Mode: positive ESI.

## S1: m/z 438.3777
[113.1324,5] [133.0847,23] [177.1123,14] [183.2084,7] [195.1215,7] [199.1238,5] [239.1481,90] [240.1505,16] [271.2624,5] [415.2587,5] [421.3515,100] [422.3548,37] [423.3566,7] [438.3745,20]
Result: Likely formula C23H48O6 ([M+NH4]+, ion C23H52NO6+). Estimated probability 0.93. tR 6.7 min.
Peak formulas, by exact mass: 113.1324 C8H17+ | 183.2084 C13H27+ | 195.1215 C8H19O5+ | 239.1481 C10H23O6+ | 421.3515 C23H49O6+ loss of NH3 | 438.3745 C23H52NO6+ (precursor)
Chance of each structure for C23H48O6 [M+NH4]+: 2-[2-[2-[2-(2-tridecoxyethoxy)ethoxy]ethoxy]ethoxy]ethanol, CCCCCCCCCCCCCOCCOCCOCCOCCOCCO 0.37 | CCCCCCCCCCC(C)COCCOCCOCCOCCOCCO (in silico) 0.03 | other 0.60

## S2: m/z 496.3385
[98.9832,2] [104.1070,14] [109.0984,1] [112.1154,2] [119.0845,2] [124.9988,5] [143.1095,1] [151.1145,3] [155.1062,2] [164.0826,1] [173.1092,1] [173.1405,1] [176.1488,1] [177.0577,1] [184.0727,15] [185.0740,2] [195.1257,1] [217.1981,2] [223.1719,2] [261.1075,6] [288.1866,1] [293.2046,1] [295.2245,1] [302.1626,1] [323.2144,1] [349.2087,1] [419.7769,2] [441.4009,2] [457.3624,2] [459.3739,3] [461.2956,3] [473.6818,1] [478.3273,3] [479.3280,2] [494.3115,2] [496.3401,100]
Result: Composition C24H51NO7P+; not identified further. Estimated probability 0.99. tR 5.8 min.
Peak formulas, by exact mass: 98.9832 H4O4P+ | 104.1070 C5H14NO+ | 119.0845 C9H11+ | 124.9988 C2H6O4P+ | 155.1062 C9H15O2+ | 349.2087 C17H34O5P+ | 461.2956 C24H46O6P+ loss of H2O + NH3 | 478.3273 C24H49NO6P+ loss of H2O | 496.3401 C24H51NO7P+ (precursor)

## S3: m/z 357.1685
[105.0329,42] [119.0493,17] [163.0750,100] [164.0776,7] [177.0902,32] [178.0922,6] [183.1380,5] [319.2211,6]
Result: Likely formula C21H24O5 ([M+H]+, ion C21H25O5+). Likely class: Benzene and substituted derivatives. Estimated probability 0.94. tR 6.4 min.
Peak formulas, by exact mass: 105.0329 C7H5O+ | 119.0493 C8H7O+ | 163.0750 C10H11O2+ | 177.0902 C11H13O2+ | 183.1380 C11H19O2+

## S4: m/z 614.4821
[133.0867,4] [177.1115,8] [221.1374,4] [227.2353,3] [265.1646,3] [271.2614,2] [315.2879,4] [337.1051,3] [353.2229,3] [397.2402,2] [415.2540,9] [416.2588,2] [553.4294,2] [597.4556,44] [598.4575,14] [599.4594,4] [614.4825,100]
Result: Likely formula C31H64O10 ([M+NH4]+, ion C31H68NO10+). Likely class: Organooxygen compounds. Estimated probability 0.96. tR 6.6 min.
Peak formulas, by exact mass: 133.0867 C6H13O3+ | 177.1115 C8H17O4+ | 221.1374 C10H21O5+ | 227.2353 C15H31O+ | 265.1646 C12H25O6+ | 271.2614 C17H35O2+ | 315.2879 C19H39O3+ | 415.2540 C18H39O10+ | 553.4294 C29H61O9+ loss of C2H7NO | 597.4556 C31H65O10+ loss of NH3 | 614.4825 C31H68NO10+ (precursor)
Chance of each structure for C31H64O10 [M+NH4]+: CCCCCCCCCCCCCOCCOCCOCCOCCOCCOCCOCCOCCOCCO 0.30 | CC(C)CCCCCCCCCCOCCOCCOCCOCCOCCOCCOCCOCCOCCO 0.07 | CCCCCCCCCCC(C)COCCOCCOCCOCCOCCOCCOCCOCCOCCO 0.05 | other 0.58

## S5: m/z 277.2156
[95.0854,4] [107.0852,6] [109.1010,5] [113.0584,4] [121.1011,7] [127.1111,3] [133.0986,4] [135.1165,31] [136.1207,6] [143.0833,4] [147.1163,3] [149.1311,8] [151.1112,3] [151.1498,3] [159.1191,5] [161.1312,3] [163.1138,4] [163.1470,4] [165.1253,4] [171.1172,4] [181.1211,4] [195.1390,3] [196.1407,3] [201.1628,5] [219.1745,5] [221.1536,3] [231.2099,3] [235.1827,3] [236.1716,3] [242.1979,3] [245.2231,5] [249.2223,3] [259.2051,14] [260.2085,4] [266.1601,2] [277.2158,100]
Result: Composition C18H29O2+; not identified further. Estimated probability 0.99. tR 6.2 min.
Peak formulas, by exact mass: 95.0854 C7H11+ | 107.0852 C8H11+ | 109.1010 C8H13+ | 113.0584 C6H9O2+ | 121.1011 C9H13+ | 127.1111 C8H15O+ | 133.0986 C10H13+ | 135.1165 C10H15+ | 143.0833 C11H11+ | 147.1163 C11H15+ | 149.1311 C11H17+ | 151.1112 C10H15O+ | 161.1312 C12H17+ | 163.1470 C12H19+ | 165.1253 C11H17O+ | 181.1211 C11H17O2+ loss of C7H12 | 195.1390 C12H19O2+ loss of C6H10 | 201.1628 C15H21+ loss of C3H8O2 | 219.1745 C15H23O+ loss of C3H6O | 221.1536 C14H21O2+ loss of C4H8 | 231.2099 C17H27+ loss of CH2O2 | 249.2223 C17H29O+ loss of CO | 259.2051 C18H27O+ loss of H2O | 277.2158 C18H29O2+ (precursor)

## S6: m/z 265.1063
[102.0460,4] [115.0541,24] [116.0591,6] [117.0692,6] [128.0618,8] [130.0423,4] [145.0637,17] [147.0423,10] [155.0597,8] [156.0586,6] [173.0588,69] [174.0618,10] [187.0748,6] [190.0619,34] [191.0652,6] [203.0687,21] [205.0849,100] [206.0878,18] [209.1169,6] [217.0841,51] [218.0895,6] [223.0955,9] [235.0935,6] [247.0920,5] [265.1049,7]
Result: Composition C14H17O5+; not identified further. Estimated probability 1.00. tR 3.0 min.
Peak formulas, by exact mass: 115.0541 C9H7+ | 117.0692 C9H9+ | 145.0637 C10H9O+ | 147.0423 C9H7O2+ | 173.0588 C11H9O2+ loss of C3H8O3 | 187.0748 C12H11O2+ loss of C2H6O3 | 203.0687 C12H11O3+ loss of C2H6O2 | 205.0849 C12H13O3+ loss of C2H4O2 | 209.1169 C12H17O3+ loss of C2O2 | 217.0841 C13H13O3+ loss of CH4O2 | 223.0955 C12H15O4+ loss of C2H2O | 235.0935 C13H15O4+ loss of CH2O | 265.1049 C14H17O5+ (precursor)

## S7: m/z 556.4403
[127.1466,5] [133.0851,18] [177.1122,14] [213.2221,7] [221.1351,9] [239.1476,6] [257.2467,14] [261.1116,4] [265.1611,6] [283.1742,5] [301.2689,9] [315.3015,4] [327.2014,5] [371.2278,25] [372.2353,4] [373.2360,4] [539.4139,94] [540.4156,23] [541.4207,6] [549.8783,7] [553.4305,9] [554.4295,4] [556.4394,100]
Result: Likely formula C28H58O9 ([M+NH4]+, ion C28H62NO9+). Likely class: Organooxygen compounds. Estimated probability 0.97. tR 6.6 min.
Peak formulas, by exact mass: 127.1466 C9H19+ | 133.0851 C6H13O3+ | 177.1122 C8H17O4+ | 213.2221 C14H29O+ | 221.1351 C10H21O5+ | 239.1476 C10H23O6+ | 257.2467 C16H33O2+ | 265.1611 C12H25O6+ | 283.1742 C12H27O7+ | 301.2689 C18H37O3+ | 327.2014 C14H31O8+ | 371.2278 C16H35O9+ | 539.4139 C28H59O9+ loss of NH3 | 556.4394 C28H62NO9+ (precursor)
Chance of each structure for C28H58O9 [M+NH4]+: Octaethylene glycol monododecyl ether, CCCCCCCCCCCCOCCOCCOCCOCCOCCOCCOCCOCCO 0.46 | other 0.54

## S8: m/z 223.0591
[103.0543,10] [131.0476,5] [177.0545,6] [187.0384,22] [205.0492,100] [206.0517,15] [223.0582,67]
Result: Likely formula C11H10O5 ([M+H]+, ion C11H11O5+). Estimated probability 0.94. tR 3.5 min.
Peak formulas, by exact mass: 103.0543 C8H7+ | 131.0476 C9H7O+ loss of C2H4O4 | 177.0545 C10H9O3+ loss of CH2O2 | 187.0384 C11H7O3+ loss of 2 H2O | 205.0492 C11H9O4+ loss of H2O | 223.0582 C11H11O5+ (precursor)
Chance of each structure for C11H10O5 [M+H]+: Ochratoxin beta, CC1Cc2ccc(C(=O)O)c(O)c2C(=O)O1 0.12 | 2-Succinylbenzoate, O=C(O)CCC(=O)c1ccccc1C(=O)O 0.06 | CC1(O)Cc2c(C(=O)O)ccc(C(=O)O)c21 0.04 | 2-hydroxy-4-prop-2-enylbenzene-1,3-dicarboxylic acid, C=CCc1ccc(C(=O)O)c(O)c1C(=O)O 0.03 | 5-hydroxy-2,3-dihydro-1H-indene-4,6-dicarboxylic acid, O=C(O)c1cc2c(c(C(=O)O)c1O)CCC2 0.03 | other 0.72

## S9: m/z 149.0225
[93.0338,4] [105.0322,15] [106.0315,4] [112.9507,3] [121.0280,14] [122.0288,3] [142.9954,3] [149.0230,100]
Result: Composition C8H5O3+; not identified further. Estimated probability 1.00. tR 6.3 min.
Peak formulas, by exact mass: 93.0338 C6H5O+ loss of C2O2 | 105.0322 C7H5O+ loss of CO2 | 121.0280 C7H5O2+ loss of CO | 149.0230 C8H5O3+ (precursor)

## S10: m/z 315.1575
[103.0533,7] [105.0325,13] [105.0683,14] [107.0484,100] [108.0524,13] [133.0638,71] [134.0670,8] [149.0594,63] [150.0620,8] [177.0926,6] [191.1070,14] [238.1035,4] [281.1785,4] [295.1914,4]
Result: Composition C19H23O4+; not identified further. Possibly formed in the source. Estimated probability 1.00. tR 3.2 min.
Peak formulas, by exact mass: 103.0533 C8H7+ | 105.0325 C7H5O+ | 105.0683 C8H9+ | 107.0484 C7H7O+ | 133.0638 C9H9O+ | 149.0594 C9H9O2+ | 191.1070 C12H15O2+

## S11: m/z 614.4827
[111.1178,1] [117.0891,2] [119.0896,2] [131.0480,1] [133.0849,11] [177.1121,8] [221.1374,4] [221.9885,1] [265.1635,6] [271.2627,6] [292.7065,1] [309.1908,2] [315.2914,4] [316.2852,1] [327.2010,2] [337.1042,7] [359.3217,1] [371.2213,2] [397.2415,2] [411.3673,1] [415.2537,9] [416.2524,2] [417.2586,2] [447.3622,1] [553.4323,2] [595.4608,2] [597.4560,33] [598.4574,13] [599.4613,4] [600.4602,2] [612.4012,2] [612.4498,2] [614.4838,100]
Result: Likely formula C31H64O10 ([M+NH4]+, ion C31H68NO10+). Estimated probability 0.95. tR 6.7 min.
Peak formulas, by exact mass: 111.1178 C8H15+ | 117.0891 C6H13O2+ | 131.0480 C9H7O+ | 133.0849 C6H13O3+ | 177.1121 C8H17O4+ | 221.1374 C10H21O5+ | 265.1635 C12H25O6+ | 271.2627 C17H35O2+ | 309.1908 C14H29O7+ | 316.2852 C18H38NO3+ | 327.2010 C14H31O8+ | 371.2213 C16H35O9+ | 415.2537 C18H39O10+ | 553.4323 C29H61O9+ loss of C2H7NO | 597.4560 C31H65O10+ loss of NH3 | 614.4838 C31H68NO10+ (precursor)
Chance of each structure for C31H64O10 [M+NH4]+: CCCCCCCCCCCCCOCCOCCOCCOCCOCCOCCOCCOCCOCCO 0.30 | CC(C)CCCCCCCCCCOCCOCCOCCOCCOCCOCCOCCOCCOCCO 0.07 | CCCCCCCCCCC(C)COCCOCCOCCOCCOCCOCCOCCOCCOCCO 0.05 | other 0.58

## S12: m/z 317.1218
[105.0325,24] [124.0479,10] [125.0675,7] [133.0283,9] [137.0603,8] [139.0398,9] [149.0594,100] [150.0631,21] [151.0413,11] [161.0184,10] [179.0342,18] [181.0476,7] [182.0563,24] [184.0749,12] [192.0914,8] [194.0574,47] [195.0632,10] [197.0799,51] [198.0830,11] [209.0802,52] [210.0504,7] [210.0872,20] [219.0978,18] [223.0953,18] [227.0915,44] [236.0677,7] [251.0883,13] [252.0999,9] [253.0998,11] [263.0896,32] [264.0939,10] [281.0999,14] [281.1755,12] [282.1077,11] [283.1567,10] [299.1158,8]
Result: Likely formula C14H20O8 ([M+H]+, ion C14H21O8+). Estimated probability 0.95. tR 2.2 min.
Peak formulas, by exact mass: 105.0325 C7H5O+ | 133.0283 C8H5O2+ | 137.0603 C8H9O2+ | 139.0398 C7H7O3+ | 149.0594 C9H9O2+ | 181.0476 C9H9O4+ | 197.0799 C10H13O4+ | 209.0802 C11H13O4+ | 219.0978 C13H15O3+ loss of CH6O5 | 223.0953 C12H15O4+ loss of C2H6O4 | 227.0915 C11H15O5+ loss of C3H6O3 | 251.0883 C13H15O5+ loss of CH6O3 | 263.0896 C14H15O5+ loss of 3 H2O | 281.0999 C14H17O6+ loss of 2 H2O

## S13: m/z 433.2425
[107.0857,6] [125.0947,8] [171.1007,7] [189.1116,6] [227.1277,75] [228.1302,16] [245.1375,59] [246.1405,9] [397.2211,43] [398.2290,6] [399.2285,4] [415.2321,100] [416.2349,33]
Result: Tentative composition C21H37O9+. tR 4.3 min.
Peak formulas, by exact mass: 107.0857 C8H11+ | 125.0947 C8H13O+ | 171.1007 C9H15O3+ | 189.1116 C9H17O4+ | 227.1277 C12H19O4+ | 245.1375 C12H21O5+ | 397.2211 C21H33O7+ loss of 2 H2O | 415.2321 C21H35O8+ loss of H2O

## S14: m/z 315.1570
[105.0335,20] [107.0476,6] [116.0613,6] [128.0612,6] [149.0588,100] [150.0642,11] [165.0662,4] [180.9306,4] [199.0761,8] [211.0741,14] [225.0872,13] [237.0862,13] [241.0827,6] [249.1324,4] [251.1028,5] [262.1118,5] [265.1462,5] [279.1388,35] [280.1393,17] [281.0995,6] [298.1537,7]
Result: Likely formula C19H22O4 ([M+H]+, ion C19H23O4+). Estimated probability 0.92. tR 2.6 min.
Peak formulas, by exact mass: 105.0335 C7H5O+ | 107.0476 C7H7O+ | 149.0588 C9H9O2+ | 199.0761 C13H11O2+ | 211.0741 C14H11O2+ | 225.0872 C15H13O2+ loss of C4H10O2 | 241.0827 C15H13O3+ loss of C4H10O | 251.1028 C17H15O2+ loss of C2H8O2 | 279.1388 C19H19O2+ loss of 2 H2O

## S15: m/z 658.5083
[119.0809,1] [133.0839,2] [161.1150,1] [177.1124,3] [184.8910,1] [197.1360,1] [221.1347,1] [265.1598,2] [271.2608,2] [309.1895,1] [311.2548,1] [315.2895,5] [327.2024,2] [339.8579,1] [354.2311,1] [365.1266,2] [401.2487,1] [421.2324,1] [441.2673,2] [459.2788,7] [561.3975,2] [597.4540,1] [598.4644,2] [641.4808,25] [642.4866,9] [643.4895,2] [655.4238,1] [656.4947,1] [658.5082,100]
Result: Likely formula C33H68O11 ([M+NH4]+, ion C33H72NO11+). Estimated probability 0.92. tR 6.6 min.
Peak formulas, by exact mass: 133.0839 C6H13O3+ | 161.1150 C8H17O3+ | 177.1124 C8H17O4+ | 221.1347 C10H21O5+ | 265.1598 C19H21O+ | 271.2608 C17H35O2+ | 309.1895 C14H29O7+ | 311.2548 C19H35O3+ | 315.2895 C19H39O3+ | 459.2788 C20H43O11+ | 597.4540 C31H65O10+ loss of C2H7NO | 641.4808 C33H69O11+ loss of NH3 | 658.5082 C33H72NO11+ (precursor)
Chance of each structure for C33H68O11 [M+NH4]+: C13-Alcohol-10-ethoxylate, CCCCCCCCCCCCCOCCOCCOCCOCCOCCOCCOCCOCCOCCOCCO 0.41 | CC(C)CCCCCCCCCCOCCOCCOCCOCCOCCOCCOCCOCCOCCOCCO 0.11 | other 0.48

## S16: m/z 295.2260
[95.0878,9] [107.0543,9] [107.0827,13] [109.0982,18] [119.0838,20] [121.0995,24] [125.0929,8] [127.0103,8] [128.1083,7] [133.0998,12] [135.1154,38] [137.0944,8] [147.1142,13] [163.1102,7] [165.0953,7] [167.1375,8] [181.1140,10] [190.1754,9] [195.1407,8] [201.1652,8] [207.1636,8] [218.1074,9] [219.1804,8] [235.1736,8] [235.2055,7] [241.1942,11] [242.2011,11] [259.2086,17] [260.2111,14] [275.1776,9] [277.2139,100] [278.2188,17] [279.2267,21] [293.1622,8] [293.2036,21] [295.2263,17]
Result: Composition C18H31O3+; not identified further. Estimated probability 0.92. tR 6.0 min.
Peak formulas, by exact mass: 119.0838 C9H11+ | 121.0995 C9H13+ | 133.0998 C10H13+ | 135.1154 C10H15+ | 137.0944 C9H13O+ | 147.1142 C11H15+ | 163.1102 C11H15O+ | 235.2055 C16H27O+ loss of C2H4O2 | 241.1942 C18H25+ loss of 3 H2O | 277.2139 C18H29O2+ loss of H2O | 295.2263 C18H31O3+ (precursor)

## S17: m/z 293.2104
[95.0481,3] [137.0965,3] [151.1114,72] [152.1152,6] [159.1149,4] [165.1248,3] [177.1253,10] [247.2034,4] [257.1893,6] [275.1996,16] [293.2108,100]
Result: Composition C18H29O3+; not identified further. Estimated probability 1.00. tR 5.6 min.
Peak formulas, by exact mass: 95.0481 C6H7O+ | 137.0965 C9H13O+ | 151.1114 C10H15O+ | 159.1149 C12H15+ | 165.1248 C11H17O+ | 177.1253 C12H17O+ | 247.2034 C17H27O+ loss of CH2O2 | 257.1893 C18H25O+ loss of 2 H2O | 275.1996 C18H27O2+ loss of H2O | 293.2108 C18H29O3+ (precursor)
Chance of each structure for C18H28O3 [M+H]+: CCCCCc1ccc(C=CCCCCCCC(=O)O)o1 (in silico) 0.12 | other 0.88

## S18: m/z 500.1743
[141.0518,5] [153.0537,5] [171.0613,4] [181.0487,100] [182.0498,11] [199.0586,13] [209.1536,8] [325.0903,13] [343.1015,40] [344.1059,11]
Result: Likely formula C22H26O12 ([M+NH4]+, ion C22H30NO12+). Estimated probability 0.94. tR 2.8 min.
Peak formulas, by exact mass: 153.0537 C8H9O3+ | 181.0487 C9H9O4+ | 199.0586 C9H11O5+ | 209.1536 C13H21O2+ | 325.0903 C15H17O8+ | 343.1015 C15H19O9+
Chance of each structure for C22H26O12 [M+NH4]+: 4-Hydroxy-2-methoxyphenol 1-O-(6-O-syringoyl)glucoside, COc1cc(O)ccc1OC1OC(COC(=O)c2cc(OC)c(O)c(OC)c2)C(O)C(O)C1O 0.23 | COc1cc(OC2OC(COC(=O)c3cc(OC)c(O)c(OC)c3)C(O)C(O)C2O)ccc1O 0.12 | other 0.65

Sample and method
Species: Homo sapiens
Mass spectrometer: maXis
Preparation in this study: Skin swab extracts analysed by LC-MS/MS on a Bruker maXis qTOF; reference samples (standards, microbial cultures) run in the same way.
Material: skin swab
Dataset: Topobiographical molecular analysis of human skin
